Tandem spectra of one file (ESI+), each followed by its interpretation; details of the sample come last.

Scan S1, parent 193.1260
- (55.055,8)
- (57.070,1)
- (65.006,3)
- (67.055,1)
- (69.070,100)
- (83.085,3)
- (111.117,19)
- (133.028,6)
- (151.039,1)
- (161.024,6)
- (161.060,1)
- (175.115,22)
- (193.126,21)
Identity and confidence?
Ion formula C9H21O2S+; adduct and structure open. RT = 5.1 min Collision energy 30.
Peak formulas, by exact mass: 55.055 = C4H7+ | 69.070 = C5H9+ | 111.117 = C8H15+ | 175.115 = C9H19OS+ | 193.126 = precursor

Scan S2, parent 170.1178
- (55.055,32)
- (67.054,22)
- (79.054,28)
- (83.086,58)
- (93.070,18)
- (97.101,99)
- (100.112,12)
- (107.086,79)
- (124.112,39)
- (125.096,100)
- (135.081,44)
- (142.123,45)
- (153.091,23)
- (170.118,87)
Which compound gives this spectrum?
Ion formula C9H16NO2+; adduct and structure open. RT = 5.2 min Collision energy 30.
Peak formulas, by exact mass: 55.055 = C4H7+ | 67.054 = C5H7+ | 79.054 = C6H7+ | 83.086 = C6H11+ | 93.070 = C7H9+ | 97.101 = C7H13+ | 100.112 = C6H14N+ | 107.086 = C8H11+ | 124.112 = C8H14N+ | 125.096 = C8H13O+ | 135.081 = C9H11O+ | 142.123 = C8H16NO+ | 153.091 = C9H13O2+ | 170.118 = precursor

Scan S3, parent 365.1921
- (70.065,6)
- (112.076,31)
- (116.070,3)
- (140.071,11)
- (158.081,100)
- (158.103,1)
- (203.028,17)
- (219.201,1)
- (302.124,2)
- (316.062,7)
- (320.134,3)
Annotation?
Tentative composition C15H29N2O8+. RT = 5.2 min Collision energy 30.
Peak formulas, by exact mass: 70.065 = C4H8N+ | 112.076 = C6H10NO+ | 140.071 = C7H10NO2+ | 158.081 = C7H12NO3+

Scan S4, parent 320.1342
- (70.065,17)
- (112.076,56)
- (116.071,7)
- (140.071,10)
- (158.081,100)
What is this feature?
Ion formula C13H22NO8+; adduct and structure open. Likely class: Carboxylic acids and derivatives. RT = 5.1 min Collision energy 30.
Peak formulas, by exact mass: 70.065 = C4H8N+ | 112.076 = C6H10NO+ | 116.071 = C5H10NO2+ | 140.071 = C7H10NO2+ | 158.081 = C7H12NO3+

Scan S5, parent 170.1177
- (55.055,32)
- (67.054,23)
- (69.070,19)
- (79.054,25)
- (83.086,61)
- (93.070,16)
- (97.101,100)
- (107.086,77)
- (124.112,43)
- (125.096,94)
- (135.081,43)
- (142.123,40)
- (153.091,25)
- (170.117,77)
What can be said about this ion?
Ion formula C9H16NO2+; adduct and structure open. RT = 5.0 min Collision energy 30.
Peak formulas, by exact mass: 55.055 = C4H7+ | 67.054 = C5H7+ | 69.070 = C5H9+ | 79.054 = C6H7+ | 83.086 = C6H11+ | 93.070 = C7H9+ | 97.101 = C7H13+ | 107.086 = C8H11+ | 124.112 = C8H14N+ | 125.096 = C8H13O+ | 135.081 = C9H11O+ | 142.123 = C8H16NO+ | 153.091 = C9H13O2+ | 170.117 = precursor

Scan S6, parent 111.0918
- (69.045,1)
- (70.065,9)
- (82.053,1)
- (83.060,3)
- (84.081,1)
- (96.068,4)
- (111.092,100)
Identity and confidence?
Ion formula C6H11N2+; adduct and structure open. RT = 5.1 min Collision energy 30.
Peak formulas, by exact mass: 69.045 = C3H5N2+ | 70.065 = C4H8N+ | 83.060 = C4H7N2+ | 84.081 = C5H10N+ | 111.092 = precursor

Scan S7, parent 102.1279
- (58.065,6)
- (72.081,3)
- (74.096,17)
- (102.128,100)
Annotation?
C6H16N+; most likely C6H15N as [M+H]+. No structure assigned. Likely class: Organonitrogen compounds. RT = 5.1 min Collision energy 30.
Peak formulas, by exact mass: 58.065 = C3H8N+ | 72.081 = C4H10N+ | 74.096 = C4H12N+ | 102.128 = precursor
Ranked candidates for C6H15N [M+H]+: Triethylamine, CCN(CC)CC: 45% | none of these: 55%

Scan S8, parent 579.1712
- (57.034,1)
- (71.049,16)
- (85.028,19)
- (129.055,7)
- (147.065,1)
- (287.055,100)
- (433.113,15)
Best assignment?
Level 2: Kaempferitrin | C27H30O14 | [M+H]+ | CC1OC(Oc2cc(O)c3c(=O)c(OC4OC(C)C(O)C(O)C4O)c(-c4ccc(O)cc4)oc3c2)C(O)C(O)C1O Isomers are not excluded. Compound class: Flavonoids. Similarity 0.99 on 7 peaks. RT = 5.1 min Collision energy 30.
Peak formulas, by exact mass: 57.034 = C3H5O+ | 71.049 = C4H7O+ | 85.028 = C4H5O2+ | 129.055 = C6H9O3+ | 147.065 = C6H11O4+ | 287.055 = C15H11O6+ | 433.113 = C21H21O10+

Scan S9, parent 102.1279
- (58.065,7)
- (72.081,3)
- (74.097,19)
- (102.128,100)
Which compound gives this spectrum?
C6H16N+; most likely C6H15N as [M+H]+. No structure assigned. Likely class: Organonitrogen compounds. RT = 5.2 min Collision energy 30.
Peak formulas, by exact mass: 58.065 = C3H8N+ | 72.081 = C4H10N+ | 74.097 = C4H12N+ | 102.128 = precursor
Ranked candidates for C6H15N [M+H]+: Triethylamine, CCN(CC)CC: 45% | none of these: 55%

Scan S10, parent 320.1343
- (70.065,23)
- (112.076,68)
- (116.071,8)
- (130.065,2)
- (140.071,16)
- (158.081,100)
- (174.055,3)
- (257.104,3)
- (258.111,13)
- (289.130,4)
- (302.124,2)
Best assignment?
C13H22NO8+; most likely C13H21NO8 as [M+H]+. No structure assigned. Likely class: Carboxylic acids and derivatives. RT = 5.2 min Collision energy 30.
Peak formulas, by exact mass: 70.065 = C4H8N+ | 112.076 = C6H10NO+ | 116.071 = C5H10NO2+ | 140.071 = C7H10NO2+ | 158.081 = C7H12NO3+ | 258.111 = C12H18O6+•
Ranked candidates for C13H21NO8 [M+H]+: CC(=O)N1CCCC1C(=O)OC1OC(CO)C(O)C(O)C1O (in silico): 16% | none of these: 84%

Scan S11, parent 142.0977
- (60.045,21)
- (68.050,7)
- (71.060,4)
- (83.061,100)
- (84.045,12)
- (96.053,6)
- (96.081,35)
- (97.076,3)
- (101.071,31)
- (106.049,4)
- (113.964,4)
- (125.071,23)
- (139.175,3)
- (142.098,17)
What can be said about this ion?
Ion formula C6H12N3O+; adduct and structure open. RT = 5.1 min Collision energy 30.
Peak formulas, by exact mass: 60.045 = C2H6NO+ | 68.050 = C4H6N+ | 83.061 = C4H7N2+ | 84.045 = C4H6NO+ | 101.071 = C4H9N2O+ | 125.071 = C6H9N2O+ | 142.098 = precursor

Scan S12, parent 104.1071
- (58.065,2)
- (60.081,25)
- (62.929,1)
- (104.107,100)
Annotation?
C5H14NO, seen as [M]+; assigned to Choline, C[N+](C)(C)CCO. Likely class: Organonitrogen compounds. RT = 5.2 min Collision energy 30.
Peak formulas, by exact mass: 58.065 = C3H8N+ dimethyliminium | 60.081 = C3H10N+ protonated trimethylamine | 104.107 = precursor
Ranked candidates for C5H14NO [M]+: Choline, C[N+](C)(C)CCO: 93% | none of these: 7%

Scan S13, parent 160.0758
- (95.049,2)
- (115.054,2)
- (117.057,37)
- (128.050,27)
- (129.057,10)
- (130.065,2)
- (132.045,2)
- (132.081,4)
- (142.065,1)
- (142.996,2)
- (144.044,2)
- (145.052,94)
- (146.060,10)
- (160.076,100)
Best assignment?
Ion formula C10H10NO+; adduct and structure open. May be an in-source fragment. RT = 5.2 min Collision energy 30.
Peak formulas, by exact mass: 117.057 = C8H7N+• | 128.050 = C9H6N+ | 129.057 = C9H7N+• | 132.081 = C9H10N+ | 145.052 = C9H7NO+• | 146.060 = C9H8NO+

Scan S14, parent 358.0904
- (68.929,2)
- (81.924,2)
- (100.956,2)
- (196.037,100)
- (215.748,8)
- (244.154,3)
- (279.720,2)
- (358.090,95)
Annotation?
C13H21KNO8+; most likely C13H21NO8 as [M+K]+. No structure assigned. Likely class: Carboxylic acids and derivatives. Another ion of the same compound would help confirm this. RT = 5.1 min Collision energy 30.
Peak formulas, by exact mass: 196.037 = C7H11KNO3+ | 358.090 = precursor

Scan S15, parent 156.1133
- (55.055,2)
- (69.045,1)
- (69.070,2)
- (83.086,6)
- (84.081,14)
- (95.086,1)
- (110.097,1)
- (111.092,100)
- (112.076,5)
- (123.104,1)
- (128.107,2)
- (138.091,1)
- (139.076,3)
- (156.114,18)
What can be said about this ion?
Ion formula C7H14N3O+; adduct and structure open. Likely class: Carboxylic acids and derivatives. RT = 5.1 min Collision energy 30.
Peak formulas, by exact mass: 83.086 = C6H11+ | 84.081 = C5H10N+ | 111.092 = C6H11N2+ | 112.076 = C6H10NO+ | 156.114 = precursor

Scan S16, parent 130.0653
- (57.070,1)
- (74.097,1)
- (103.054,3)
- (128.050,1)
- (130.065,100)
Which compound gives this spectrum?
Ion formula C9H8N+; adduct and structure open. RT = 5.1 min Collision energy 30.
Peak formulas, by exact mass: 103.054 = C8H7+ | 130.065 = precursor

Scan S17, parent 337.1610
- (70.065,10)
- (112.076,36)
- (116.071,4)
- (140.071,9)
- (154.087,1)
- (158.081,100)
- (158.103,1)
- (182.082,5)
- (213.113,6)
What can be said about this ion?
Ion formula C13H25N2O8+; adduct and structure open. Likely class: Carboxylic acids and derivatives. RT = 5.2 min Collision energy 30.
Peak formulas, by exact mass: 70.065 = C4H8N+ | 112.076 = C6H10NO+ | 116.071 = C5H10NO2+ | 140.071 = C7H10NO2+ | 158.081 = C7H12NO3+ | 182.082 = C9H12NO3+ | 213.113 = C11H17O4+

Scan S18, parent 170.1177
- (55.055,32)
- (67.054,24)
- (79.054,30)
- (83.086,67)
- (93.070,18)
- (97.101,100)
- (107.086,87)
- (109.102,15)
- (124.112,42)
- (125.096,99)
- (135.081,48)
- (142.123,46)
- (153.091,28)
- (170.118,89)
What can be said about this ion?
Ion formula C9H16NO2+; adduct and structure open. RT = 5.1 min Collision energy 30.
Peak formulas, by exact mass: 55.055 = C4H7+ | 67.054 = C5H7+ | 79.054 = C6H7+ | 83.086 = C6H11+ | 93.070 = C7H9+ | 97.101 = C7H13+ | 107.086 = C8H11+ | 109.102 = C8H13+ | 124.112 = C8H14N+ | 125.096 = C8H13O+ | 135.081 = C9H11O+ | 142.123 = C8H16NO+ | 153.091 = C9H13O2+ | 170.118 = precursor
Ranked candidates for C9H17NO3 [M+H-H2O]+: 9-amino-9-oxononanoic acid, NC(=O)CCCCCCCC(=O)O: 10% | none of these: 90%

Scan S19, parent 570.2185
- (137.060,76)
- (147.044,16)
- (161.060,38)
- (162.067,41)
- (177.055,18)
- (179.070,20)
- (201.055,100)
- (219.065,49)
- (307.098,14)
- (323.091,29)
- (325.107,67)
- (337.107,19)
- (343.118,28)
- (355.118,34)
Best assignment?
C26H36NO13+; most likely C26H32O13 as [M+NH4]+. No structure assigned. RT = 5.0 min Collision energy 30.
Peak formulas, by exact mass: 137.060 = C8H9O2+ | 147.044 = C9H7O2+ | 161.060 = C10H9O2+ | 162.067 = C10H10O2+• | 177.055 = C10H9O3+ | 179.070 = C10H11O3+ | 201.055 = C12H9O3+ | 219.065 = C12H11O4+ | 307.098 = C19H15O4+ | 343.118 = C19H19O6+
Ranked candidates for C26H32O13 [M+NH4]+: COc1cc(C=CC(=O)O)ccc1OC(CO)C(O)c1ccc(OC2OC(CO)C(O)C(O)C2O)c(OC)c1: 8% | COc1cc(C(OC2OC(CO)C(O)C(O)C2O)C(CO)Oc2ccc(C=CC(=O)O)cc2OC)ccc1O (in silico): 5% | none of these: 87%

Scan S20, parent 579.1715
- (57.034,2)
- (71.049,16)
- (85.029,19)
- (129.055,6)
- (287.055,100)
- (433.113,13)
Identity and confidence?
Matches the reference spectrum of Kaempferitrin. Formula C27H30O14, ion [M+H]+, structure CC1OC(Oc2cc(O)c3c(=O)c(OC4OC(C)C(O)C(O)C4O)c(-c4ccc(O)cc4)oc3c2)C(O)C(O)C1O. No standard was run, so an isomer is possible. Belongs to Flavonoids. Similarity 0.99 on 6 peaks. RT = 5.1 min Collision energy 30.
Peak formulas, by exact mass: 57.034 = C3H5O+ | 71.049 = C4H7O+ | 85.029 = C4H5O2+ | 129.055 = C6H9O3+ | 287.055 = C15H11O6+ | 433.113 = C21H21O10+

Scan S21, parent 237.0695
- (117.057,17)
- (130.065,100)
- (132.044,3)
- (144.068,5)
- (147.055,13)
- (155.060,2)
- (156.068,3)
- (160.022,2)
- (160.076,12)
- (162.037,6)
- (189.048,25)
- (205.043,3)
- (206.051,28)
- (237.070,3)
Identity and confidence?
Ion formula C11H13N2O2S+; adduct and structure open. Likely class: Indoles and derivatives. RT = 5.2 min Collision energy 30.
Peak formulas, by exact mass: 117.057 = C8H7N+• | 130.065 = C9H8N+ | 147.055 = C8H7N2O+ | 160.076 = C10H10NO+ | 162.037 = C9H8NS+ | 189.048 = C10H9N2S+ | 206.051 = C10H10N2OS+• | 237.070 = precursor

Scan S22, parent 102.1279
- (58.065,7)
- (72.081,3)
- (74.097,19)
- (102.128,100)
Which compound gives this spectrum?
C6H16N+; most likely C6H15N as [M+H]+. No structure assigned. Likely class: Organonitrogen compounds. RT = 5.1 min Collision energy 30.
Peak formulas, by exact mass: 58.065 = C3H8N+ | 72.081 = C4H10N+ | 74.097 = C4H12N+ | 102.128 = precursor
Ranked candidates for C6H15N [M+H]+: Triethylamine, CCN(CC)CC: 45% | none of these: 55%

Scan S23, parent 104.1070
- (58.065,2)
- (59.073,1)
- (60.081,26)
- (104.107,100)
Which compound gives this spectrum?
C5H14NO, seen as [M]+; assigned to Choline, C[N+](C)(C)CCO. Likely class: Organonitrogen compounds. RT = 5.1 min Collision energy 30.
Peak formulas, by exact mass: 58.065 = C3H8N+ dimethyliminium | 60.081 = C3H10N+ protonated trimethylamine | 104.107 = precursor
Ranked candidates for C5H14NO [M]+: Choline, C[N+](C)(C)CCO: 93% | none of these: 7%

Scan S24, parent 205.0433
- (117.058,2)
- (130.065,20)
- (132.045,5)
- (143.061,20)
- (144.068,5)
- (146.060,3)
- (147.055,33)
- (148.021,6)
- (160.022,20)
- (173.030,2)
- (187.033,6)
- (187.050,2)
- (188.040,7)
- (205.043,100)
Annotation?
Ion formula C10H9N2OS+; adduct and structure open. RT = 5.2 min Collision energy 30.
Peak formulas, by exact mass: 130.065 = C9H8N+ | 132.045 = C8H6NO+ | 143.061 = C9H7N2+ | 144.068 = C9H8N2+• | 146.060 = C9H8NO+ | 147.055 = C8H7N2O+ | 148.021 = C8H6NS+ | 160.022 = C9H6NS+ | 187.033 = C10H7N2S+ | 188.040 = C10H8N2S+• | 205.043 = precursor

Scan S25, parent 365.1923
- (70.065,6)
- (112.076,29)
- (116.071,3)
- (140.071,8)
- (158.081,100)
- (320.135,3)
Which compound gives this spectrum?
Tentative composition C15H29N2O8+. Likely class: Carboxylic acids and derivatives. RT = 5.1 min Collision energy 30.
Peak formulas, by exact mass: 70.065 = C4H8N+ | 112.076 = C6H10NO+ | 140.071 = C7H10NO2+ | 158.081 = C7H12NO3+

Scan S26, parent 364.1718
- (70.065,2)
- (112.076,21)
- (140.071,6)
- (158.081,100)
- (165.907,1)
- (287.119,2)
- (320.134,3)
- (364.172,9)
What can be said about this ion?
Formula only (level 4): C14H25N3O8, [M+H]+. RT = 5.1 min Collision energy 30.
Peak formulas, by exact mass: 112.076 = C6H10NO+ | 140.071 = C7H10NO2+ | 158.081 = C7H12NO3+ | 364.172 = precursor

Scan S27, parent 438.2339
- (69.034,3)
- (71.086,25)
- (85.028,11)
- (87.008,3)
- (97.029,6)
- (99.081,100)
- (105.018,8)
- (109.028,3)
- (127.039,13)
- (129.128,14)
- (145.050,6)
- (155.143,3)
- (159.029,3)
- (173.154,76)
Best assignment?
C19H36NO10+; most likely C19H32O10 as [M+NH4]+. No structure assigned. RT = 5.0 min Collision energy 30.
Peak formulas, by exact mass: 71.086 = C5H11+ | 85.028 = C4H5O2+ | 97.029 = C5H5O2+ | 99.081 = C6H11O+ | 105.018 = C3H5O4+ | 127.039 = C6H7O3+ | 129.128 = C8H17O+ | 145.050 = C6H9O4+ | 173.154 = C10H21O2+

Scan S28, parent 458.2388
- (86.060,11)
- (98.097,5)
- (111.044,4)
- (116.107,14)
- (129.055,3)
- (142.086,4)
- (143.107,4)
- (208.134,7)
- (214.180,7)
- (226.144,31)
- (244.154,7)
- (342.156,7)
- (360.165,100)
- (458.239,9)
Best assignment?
Ion formula C22H36NO9+; adduct and structure open. RT = 5.2 min Collision energy 30.
Peak formulas, by exact mass: 86.060 = C4H8NO+ | 98.097 = C6H12N+ | 116.107 = C6H14NO+ | 142.086 = C7H12NO2+ | 208.134 = C12H18NO2+ | 214.180 = C12H24NO2+ | 226.144 = C12H20NO3+ | 244.154 = C12H22NO4+ | 342.156 = C16H24NO7+ | 360.165 = C16H26NO8+ | 458.239 = precursor

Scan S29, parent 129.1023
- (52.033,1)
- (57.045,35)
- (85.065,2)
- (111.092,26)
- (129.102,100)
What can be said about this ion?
Ion formula C6H13N2O+; adduct and structure open. RT = 5.0 min Collision energy 30.
Peak formulas, by exact mass: 57.045 = C2H5N2+ | 85.065 = C5H9O+ | 111.092 = C6H11N2+ | 129.102 = precursor

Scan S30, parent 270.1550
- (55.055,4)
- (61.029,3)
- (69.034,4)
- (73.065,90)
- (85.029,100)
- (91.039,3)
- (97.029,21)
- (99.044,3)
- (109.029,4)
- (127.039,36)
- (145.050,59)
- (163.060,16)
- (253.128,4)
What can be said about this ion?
C10H24NO7+; most likely C10H20O7 as [M+NH4]+. No structure assigned. RT = 5.1 min Collision energy 30.
Peak formulas, by exact mass: 69.034 = C4H5O+ | 73.065 = C4H9O+ | 85.029 = C4H5O2+ | 97.029 = C5H5O2+ | 109.029 = C6H5O2+ | 127.039 = C6H7O3+ | 145.050 = C6H9O4+
Ranked candidates for C10H20O7 [M+NH4]+: 2,3-Butanediol glucoside, CC(O)C(C)OC1OC(CO)C(O)C(O)C1O: 8% | 2-(3-hydroxybutoxy)-6-(hydroxymethyl)oxane-3,4,5-triol, CC(O)CCOC1OC(CO)C(O)C(O)C1O: 5% | none of these: 87%

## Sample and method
Organism or sample type: Arabidopsis thaliana
Acquired on: Thermo Q Exactive HF hybrid Orbitrap
Method: HILIC amide, positive mode
Material: plant tissue
Title: Arabidopsis Nit1 knockout metabolomics
